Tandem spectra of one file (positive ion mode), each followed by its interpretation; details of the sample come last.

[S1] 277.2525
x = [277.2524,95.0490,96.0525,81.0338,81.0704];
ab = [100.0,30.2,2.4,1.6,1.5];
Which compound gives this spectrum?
The ion is C19H33O+. RT = 439 s.
Peak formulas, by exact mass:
- m/z 81.0338 C5H5O+
- m/z 81.0704 C6H9+
- m/z 95.0490 C6H7O+
- m/z 277.2524 precursor
Ranked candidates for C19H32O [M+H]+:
- 2-pentadec-14-enylfuran, C=CCCCCCCCCCCCCCc1ccco1: 11%
- not listed: 89%

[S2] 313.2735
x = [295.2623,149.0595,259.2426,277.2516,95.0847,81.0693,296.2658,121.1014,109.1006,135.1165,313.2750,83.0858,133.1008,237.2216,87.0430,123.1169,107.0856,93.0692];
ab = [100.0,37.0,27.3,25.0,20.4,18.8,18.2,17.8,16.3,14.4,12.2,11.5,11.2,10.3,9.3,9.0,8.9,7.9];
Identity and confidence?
The ion is C19H37O3+. RT = 364 s.
Peak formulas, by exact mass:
- m/z 81.0693 C6H9+
- m/z 83.0858 C6H11+
- m/z 93.0692 C7H9+
- m/z 95.0847 C7H11+
- m/z 107.0856 C8H11+
- m/z 109.1006 C8H13+
- m/z 121.1014 C9H13+
- m/z 123.1169 C9H15+
- m/z 133.1008 C10H13+
- m/z 135.1165 C10H15+
- m/z 237.2216 C16H29O+ loss of C3H8O2
- m/z 259.2426 C19H31+ loss of 3 H2O
- m/z 277.2516 C19H33O+ loss of 2 H2O
- m/z 295.2623 C19H35O2+ loss of H2O
- m/z 313.2750 precursor

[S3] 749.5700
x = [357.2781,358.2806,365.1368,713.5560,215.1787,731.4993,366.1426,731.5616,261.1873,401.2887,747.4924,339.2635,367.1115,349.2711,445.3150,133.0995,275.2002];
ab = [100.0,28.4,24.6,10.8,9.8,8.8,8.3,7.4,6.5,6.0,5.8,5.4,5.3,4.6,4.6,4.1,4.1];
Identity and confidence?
The ion is C48H77O6+. RT = 465 s.
Peak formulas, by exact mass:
- m/z 215.1787 C16H23+
- m/z 275.2002 C18H27O2+
- m/z 357.2781 C24H37O2+
- m/z 365.1368 C22H21O5+
- m/z 401.2887 C22H41O6+
- m/z 731.5616 C48H75O5+ loss of H2O

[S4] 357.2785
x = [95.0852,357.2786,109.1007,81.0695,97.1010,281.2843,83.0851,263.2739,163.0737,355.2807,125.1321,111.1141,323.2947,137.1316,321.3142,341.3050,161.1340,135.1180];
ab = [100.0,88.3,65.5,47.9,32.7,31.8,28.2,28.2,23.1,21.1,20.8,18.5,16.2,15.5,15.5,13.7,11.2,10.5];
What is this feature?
The ion is C24H37O2+. RT = 452 s.
Peak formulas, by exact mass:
- m/z 81.0695 C6H9+
- m/z 83.0851 C6H11+
- m/z 95.0852 C7H11+
- m/z 97.1010 C7H13+
- m/z 109.1007 C8H13+
- m/z 125.1321 C9H17+
- m/z 137.1316 C10H17+
- m/z 357.2786 precursor

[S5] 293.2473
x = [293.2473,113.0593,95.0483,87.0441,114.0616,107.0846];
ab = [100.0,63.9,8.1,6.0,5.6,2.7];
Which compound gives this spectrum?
The ion is C19H33O2+. RT = 380 s.
Peak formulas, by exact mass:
- m/z 87.0441 C4H7O2+
- m/z 95.0483 C6H7O+
- m/z 107.0846 C8H11+
- m/z 113.0593 C6H9O2+
- m/z 293.2473 precursor
Ranked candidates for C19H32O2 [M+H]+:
- 2-methyl-4-tetradec-13-enyl-2H-furan-5-one, C=CCCCCCCCCCCCCC1=CC(C)OC1=O: 7%
- not listed: 93%

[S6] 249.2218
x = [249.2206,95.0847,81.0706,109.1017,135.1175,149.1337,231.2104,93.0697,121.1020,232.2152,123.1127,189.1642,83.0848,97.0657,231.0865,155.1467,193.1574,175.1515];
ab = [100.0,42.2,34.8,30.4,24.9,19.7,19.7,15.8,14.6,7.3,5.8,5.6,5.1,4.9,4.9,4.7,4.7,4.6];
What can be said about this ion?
The ion is C17H29O+. RT = 305 s.
Peak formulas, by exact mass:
- m/z 81.0706 C6H9+
- m/z 83.0848 C6H11+
- m/z 93.0697 C7H9+
- m/z 95.0847 C7H11+
- m/z 109.1017 C8H13+
- m/z 121.1020 C9H13+
- m/z 135.1175 C10H15+
- m/z 189.1642 C14H21+ loss of C3H8O
- m/z 231.2104 C17H27+ loss of H2O
- m/z 249.2206 precursor

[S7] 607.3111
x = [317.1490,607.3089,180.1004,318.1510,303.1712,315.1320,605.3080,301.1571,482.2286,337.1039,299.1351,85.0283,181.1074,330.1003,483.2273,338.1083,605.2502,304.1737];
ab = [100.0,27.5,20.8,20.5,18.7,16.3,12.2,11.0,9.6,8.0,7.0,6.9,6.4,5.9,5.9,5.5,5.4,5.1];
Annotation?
Ion C33H43N4O7+, likely [M+H]+ of C33H42N4O7; structure open. Likely class: Tetrapyrroles and derivatives. RT = 223 s.
Peak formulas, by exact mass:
- m/z 85.0283 C4H5O2+
- m/z 180.1004 C8H12N4O+•
- m/z 299.1351 C12H19N4O5+
- m/z 301.1571 C20H19N3+•
- m/z 303.1712 C17H23N2O3+
- m/z 315.1320 C14H21NO7+•
- m/z 317.1490 C17H21N2O4+
- m/z 337.1039 C15H17N2O7+
- m/z 482.2286 C26H32N3O6+
- m/z 483.2273 C30H31N2O4+
- m/z 607.3089 precursor
Ranked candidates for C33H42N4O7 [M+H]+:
- C=CC1=C(C)C(Cc2[nH]c(Cc3[nH]c(C=C4NC(=O)C(C)C4CC)c(C)c3CCC(=O)O)c(CC(O)C(=O)O)c2C)NC1=O: 8%
- C=CC1=C(C)C(Cc2[nH]c(Cc3[nH]c(C=C4NC(=O)C(C)C4CCO)c(C)c3CCC(=O)O)c(CCC(=O)O)c2C)NC1=O: 4%
- C=CC1=C(C)C(Cc2[nH]c(Cc3[nH]c(C=C4NC(=O)C(C)C4C(C)O)c(C)c3CCC(=O)O)c(CCC(=O)O)c2C)NC1=O: 4%
- CC=C1C(=O)NC(Cc2[nH]c(Cc3[nH]c(C=C4NC(=O)C(C)C4CC)c(C)c3CCC(=O)O)c(CCC(=O)O)c2C)C1=CO: 3%
- not listed: 81%

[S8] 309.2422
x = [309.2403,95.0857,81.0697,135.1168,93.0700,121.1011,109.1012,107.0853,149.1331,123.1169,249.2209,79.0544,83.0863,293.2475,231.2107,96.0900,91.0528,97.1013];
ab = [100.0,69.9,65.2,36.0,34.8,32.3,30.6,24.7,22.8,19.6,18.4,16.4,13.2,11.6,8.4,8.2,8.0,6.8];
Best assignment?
The ion is C19H33O3+. RT = 344 s.
Peak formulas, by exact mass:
- m/z 79.0544 C6H7+
- m/z 81.0697 C6H9+
- m/z 83.0863 C6H11+
- m/z 93.0700 C7H9+
- m/z 95.0857 C7H11+
- m/z 97.1013 C7H13+
- m/z 107.0853 C8H11+
- m/z 109.1012 C8H13+
- m/z 121.1011 C9H13+
- m/z 123.1169 C9H15+
- m/z 135.1168 C10H15+
- m/z 149.1331 C11H17+
- m/z 231.2107 C17H27+ loss of C2H6O3
- m/z 249.2209 C17H29O+ loss of C2H4O2
- m/z 309.2403 precursor

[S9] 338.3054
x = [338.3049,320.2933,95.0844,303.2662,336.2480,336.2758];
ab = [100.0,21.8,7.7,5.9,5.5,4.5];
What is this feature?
The ion is C21H40NO2+. RT = 336 s.
Peak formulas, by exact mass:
- m/z 95.0844 C7H11+
- m/z 320.2933 C21H38NO+ loss of H2O
- m/z 338.3049 precursor

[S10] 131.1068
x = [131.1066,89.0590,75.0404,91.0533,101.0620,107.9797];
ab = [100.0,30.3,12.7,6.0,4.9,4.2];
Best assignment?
Ion C7H15O2+, likely [M+H]+ of C7H14O2; structure open. RT = 238 s.
Ranked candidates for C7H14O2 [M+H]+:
- Methyl hexanoate, CCCCCC(=O)OC: 22%
- Heptanoate, CCCCCCC(=O)O: 15%
- 5-methylhexanoic acid, CC(C)CCCC(=O)O: 5%
- 2-methylhexanoic acid, CCCCC(C)C(=O)O: 5%
- not listed: 53%

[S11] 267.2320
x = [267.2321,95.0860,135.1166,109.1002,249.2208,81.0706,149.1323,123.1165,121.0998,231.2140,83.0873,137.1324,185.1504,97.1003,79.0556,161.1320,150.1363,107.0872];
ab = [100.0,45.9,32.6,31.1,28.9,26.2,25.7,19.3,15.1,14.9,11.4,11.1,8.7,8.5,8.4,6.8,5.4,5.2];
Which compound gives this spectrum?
The ion is C17H31O2+. RT = 305 s.
Peak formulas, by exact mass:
- m/z 81.0706 C6H9+
- m/z 95.0860 C7H11+
- m/z 97.1003 C7H13+
- m/z 109.1002 C8H13+
- m/z 123.1165 C9H15+
- m/z 135.1166 C10H15+
- m/z 137.1324 C10H17+
- m/z 149.1323 C11H17+
- m/z 249.2208 C17H29O+ loss of H2O
- m/z 267.2321 precursor

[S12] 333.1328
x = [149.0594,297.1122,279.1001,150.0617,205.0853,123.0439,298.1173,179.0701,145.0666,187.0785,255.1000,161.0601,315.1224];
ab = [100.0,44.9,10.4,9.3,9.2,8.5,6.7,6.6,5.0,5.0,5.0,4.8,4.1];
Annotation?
The ion is C18H21O6+. RT = 146 s.
Peak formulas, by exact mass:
- m/z 123.0439 C7H7O2+
- m/z 149.0594 C9H9O2+
- m/z 161.0601 C10H9O2+
- m/z 179.0701 C10H11O3+
- m/z 205.0853 C12H13O3+
- m/z 297.1122 C18H17O4+ loss of 2 H2O
- m/z 315.1224 C18H19O5+ loss of H2O

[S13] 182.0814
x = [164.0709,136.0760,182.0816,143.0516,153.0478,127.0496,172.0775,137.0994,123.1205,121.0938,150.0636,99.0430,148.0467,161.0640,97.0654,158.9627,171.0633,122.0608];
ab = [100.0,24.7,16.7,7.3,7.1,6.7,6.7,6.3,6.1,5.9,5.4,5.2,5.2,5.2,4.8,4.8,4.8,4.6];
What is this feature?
Ion C9H12NO3+, likely [M+H]+ of C9H11NO3; structure open. RT = 173 s.
Peak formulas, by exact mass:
- m/z 97.0654 C6H9O+ loss of C3H3NO2
- m/z 99.0430 C5H7O2+ loss of C4H5NO
- m/z 122.0608 C7H8NO+ loss of C2H4O2
- m/z 136.0760 C8H10NO+ loss of CH2O2
- m/z 164.0709 C9H10NO2+ loss of H2O
- m/z 182.0816 precursor

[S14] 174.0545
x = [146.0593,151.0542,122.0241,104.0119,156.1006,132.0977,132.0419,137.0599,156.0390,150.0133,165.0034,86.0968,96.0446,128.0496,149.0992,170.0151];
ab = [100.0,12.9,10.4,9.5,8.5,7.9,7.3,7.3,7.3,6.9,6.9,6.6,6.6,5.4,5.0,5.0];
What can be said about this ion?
Ion C10H8NO2+, likely [M+H]+ of C10H7NO2; structure open. RT = 132 s.
Peak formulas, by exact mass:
- m/z 122.0241 C6H4NO2+ loss of C4H4
- m/z 128.0496 C9H6N+ loss of CH2O2
- m/z 146.0593 C9H8NO+ loss of CO
Ranked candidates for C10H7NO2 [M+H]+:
- 2-quinolinecarboxylic acid, O=C(O)c1ccc2ccccc2n1: 46%
- not listed: 54%

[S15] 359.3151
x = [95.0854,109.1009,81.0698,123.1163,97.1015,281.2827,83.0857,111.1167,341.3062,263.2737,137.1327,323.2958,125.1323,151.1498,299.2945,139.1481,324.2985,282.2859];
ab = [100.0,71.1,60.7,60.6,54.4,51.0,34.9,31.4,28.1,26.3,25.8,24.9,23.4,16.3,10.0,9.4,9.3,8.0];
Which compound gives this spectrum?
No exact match. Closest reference: Avocadene 1-acetate, C=CCCCCCCCCCCCC(O)CC(O)COC(C)=O ([M+H]+ 329.2686), shifted by +30.0470 (+C2H6). So [M+H]+ of C21H42O4. The link is tentative. RT = 450 s.
Peak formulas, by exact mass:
- m/z 81.0698 C6H9+
- m/z 83.0857 C6H11+
- m/z 95.0854 C7H11+
- m/z 97.1015 C7H13+
- m/z 109.1009 C8H13+
- m/z 111.1167 C8H15+
- m/z 123.1163 C9H15+
- m/z 125.1323 C9H17+
- m/z 137.1327 C10H17+
- m/z 139.1481 C10H19+
- m/z 263.2737 C19H35+ loss of C2H8O4
- m/z 281.2827 C19H37O+ loss of C2H6O3
- m/z 299.2945 C19H39O2+ loss of C2H4O2

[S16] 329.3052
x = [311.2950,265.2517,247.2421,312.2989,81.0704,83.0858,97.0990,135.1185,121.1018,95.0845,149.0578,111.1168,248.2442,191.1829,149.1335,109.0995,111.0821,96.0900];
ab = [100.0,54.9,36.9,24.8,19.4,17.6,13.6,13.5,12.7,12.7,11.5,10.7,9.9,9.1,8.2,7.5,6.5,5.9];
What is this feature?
The ion is C20H41O3+. This ion alone may not settle the call. RT = 455 s.
Peak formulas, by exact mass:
- m/z 81.0704 C6H9+
- m/z 83.0858 C6H11+
- m/z 95.0845 C7H11+
- m/z 111.1168 C8H15+
- m/z 121.1018 C9H13+
- m/z 247.2421 C18H31+ loss of C2H10O3
- m/z 265.2517 C18H33O+ loss of C2H8O2
- m/z 311.2950 C20H39O2+ loss of H2O

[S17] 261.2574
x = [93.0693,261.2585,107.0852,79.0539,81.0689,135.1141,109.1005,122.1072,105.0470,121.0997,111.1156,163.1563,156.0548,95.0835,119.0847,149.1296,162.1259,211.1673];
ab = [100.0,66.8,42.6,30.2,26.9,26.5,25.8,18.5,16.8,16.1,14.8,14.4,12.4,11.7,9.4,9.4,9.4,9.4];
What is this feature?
The ion is C19H33+. RT = 433 s.
Peak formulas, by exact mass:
- m/z 79.0539 C6H7+
- m/z 81.0689 C6H9+
- m/z 93.0693 C7H9+
- m/z 107.0852 C8H11+
- m/z 109.1005 C8H13+
- m/z 119.0847 C9H11+
- m/z 261.2585 precursor

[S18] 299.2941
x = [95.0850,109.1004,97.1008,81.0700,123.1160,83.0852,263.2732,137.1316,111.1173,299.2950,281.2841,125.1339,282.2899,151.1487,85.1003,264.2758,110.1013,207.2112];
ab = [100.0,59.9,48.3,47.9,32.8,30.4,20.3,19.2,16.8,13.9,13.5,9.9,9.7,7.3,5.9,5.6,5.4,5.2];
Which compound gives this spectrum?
The ion is C19H39O2+. RT = 414 s.
Peak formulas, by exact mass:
- m/z 81.0700 C6H9+
- m/z 83.0852 C6H11+
- m/z 85.1003 C6H13+
- m/z 95.0850 C7H11+
- m/z 97.1008 C7H13+
- m/z 109.1004 C8H13+
- m/z 111.1173 C8H15+
- m/z 123.1160 C9H15+
- m/z 137.1316 C10H17+
- m/z 151.1487 C11H19+
- m/z 263.2732 C19H35+ loss of 2 H2O
- m/z 281.2841 C19H37O+ loss of H2O
- m/z 299.2950 precursor

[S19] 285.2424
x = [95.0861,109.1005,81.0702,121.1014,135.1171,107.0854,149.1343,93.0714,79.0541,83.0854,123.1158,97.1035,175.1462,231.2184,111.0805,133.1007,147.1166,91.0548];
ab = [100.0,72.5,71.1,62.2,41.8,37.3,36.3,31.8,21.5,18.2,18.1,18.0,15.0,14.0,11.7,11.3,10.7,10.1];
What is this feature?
The ion is C17H33O3+. RT = 305 s.
Peak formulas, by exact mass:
- m/z 79.0541 C6H7+
- m/z 81.0702 C6H9+
- m/z 83.0854 C6H11+
- m/z 91.0548 C7H7+
- m/z 95.0861 C7H11+
- m/z 107.0854 C8H11+
- m/z 109.1005 C8H13+
- m/z 111.0805 C7H11O+
- m/z 121.1014 C9H13+
- m/z 123.1158 C9H15+
- m/z 133.1007 C10H13+
- m/z 135.1171 C10H15+
- m/z 147.1166 C11H15+

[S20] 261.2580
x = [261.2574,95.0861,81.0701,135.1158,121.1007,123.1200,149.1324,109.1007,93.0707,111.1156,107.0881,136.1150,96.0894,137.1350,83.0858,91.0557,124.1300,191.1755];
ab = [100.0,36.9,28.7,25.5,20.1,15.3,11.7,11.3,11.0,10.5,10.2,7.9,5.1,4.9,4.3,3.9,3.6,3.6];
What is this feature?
The ion is C19H33+. May be an in-source fragment. RT = 387 s.
Peak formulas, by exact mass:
- m/z 81.0701 C6H9+
- m/z 83.0858 C6H11+
- m/z 93.0707 C7H9+
- m/z 95.0861 C7H11+
- m/z 109.1007 C8H13+
- m/z 121.1007 C9H13+
- m/z 135.1158 C10H15+
- m/z 149.1324 C11H17+
- m/z 261.2574 precursor

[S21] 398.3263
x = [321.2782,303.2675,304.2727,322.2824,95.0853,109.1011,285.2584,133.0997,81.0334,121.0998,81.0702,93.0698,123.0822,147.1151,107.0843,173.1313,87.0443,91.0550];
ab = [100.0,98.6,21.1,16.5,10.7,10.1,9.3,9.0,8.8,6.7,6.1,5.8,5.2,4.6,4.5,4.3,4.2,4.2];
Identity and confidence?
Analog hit: 1-Naphthalenepentanoic acid, decahydro-5-(methoxycarbonyl)-beta,5,8a-trimethyl-2-methylene- | C=C1CCC2C(C)(C(=O)OC)CCCC2(C)C1CCC(C)CC(=O)O | [M+NH4]+ | delta +30.0470 | +C2H6. Formula C23H40O4, [M+NH4]+. Treat the relationship as a lead only. RT = 440 s.
Peak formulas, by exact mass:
- m/z 81.0702 C6H9+
- m/z 93.0698 C7H9+
- m/z 95.0853 C7H11+
- m/z 109.1011 C8H13+
- m/z 285.2584 C21H33+
- m/z 303.2675 C21H35O+ loss of C2H9NO3
- m/z 321.2782 C21H37O2+ loss of C2H7NO2

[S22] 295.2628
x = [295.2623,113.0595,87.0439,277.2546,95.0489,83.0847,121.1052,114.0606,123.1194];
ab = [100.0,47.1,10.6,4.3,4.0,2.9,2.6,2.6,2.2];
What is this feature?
The ion is C19H35O2+. RT = 408 s.
Peak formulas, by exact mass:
- m/z 83.0847 C6H11+
- m/z 87.0439 C4H7O2+
- m/z 95.0489 C6H7O+
- m/z 113.0595 C6H9O2+
- m/z 295.2623 precursor
Ranked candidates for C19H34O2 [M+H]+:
- tridecyl (2E,4E)-hexa-2,4-dienoate, CC=CC=CC(=O)OCCCCCCCCCCCCC: 13%
- not listed: 87%

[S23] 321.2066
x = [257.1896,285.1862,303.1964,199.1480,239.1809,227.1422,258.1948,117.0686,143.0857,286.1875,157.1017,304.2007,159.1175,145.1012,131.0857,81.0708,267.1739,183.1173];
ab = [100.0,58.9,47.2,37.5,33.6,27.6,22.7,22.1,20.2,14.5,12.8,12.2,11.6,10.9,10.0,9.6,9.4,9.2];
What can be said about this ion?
Ion C19H29O4+, likely [M+H]+ of C19H28O4; structure open. RT = 216 s.
Peak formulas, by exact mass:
- m/z 81.0708 C6H9+
- m/z 131.0857 C10H11+
- m/z 143.0857 C11H11+
- m/z 145.1012 C11H13+
- m/z 157.1017 C12H13+
- m/z 159.1175 C12H15+
- m/z 199.1480 C15H19+
- m/z 227.1422 C16H19O+ loss of C3H10O3
- m/z 257.1896 C18H25O+ loss of CH2O2 + H2O
- m/z 267.1739 C19H23O+ loss of 3 H2O

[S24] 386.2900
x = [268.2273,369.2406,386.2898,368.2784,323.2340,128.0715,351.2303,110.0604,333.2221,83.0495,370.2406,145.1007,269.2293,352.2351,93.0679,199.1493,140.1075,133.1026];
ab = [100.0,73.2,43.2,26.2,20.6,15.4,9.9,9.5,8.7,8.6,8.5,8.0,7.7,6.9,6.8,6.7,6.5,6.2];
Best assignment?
The ion is C21H40NO5+. RT = 278 s.
Peak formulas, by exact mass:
- m/z 83.0495 C5H7O+
- m/z 110.0604 C6H8NO+
- m/z 140.1075 C8H14NO+
- m/z 145.1007 C11H13+
- m/z 268.2273 C16H30NO2+
- m/z 368.2784 C21H38NO4+ loss of H2O
- m/z 386.2898 precursor

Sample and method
Organism: Homo sapiens
Instrument: maXis
Material: feces
Project: Danone fermentation study
Keywords: fecal, fermentation, fermented foods
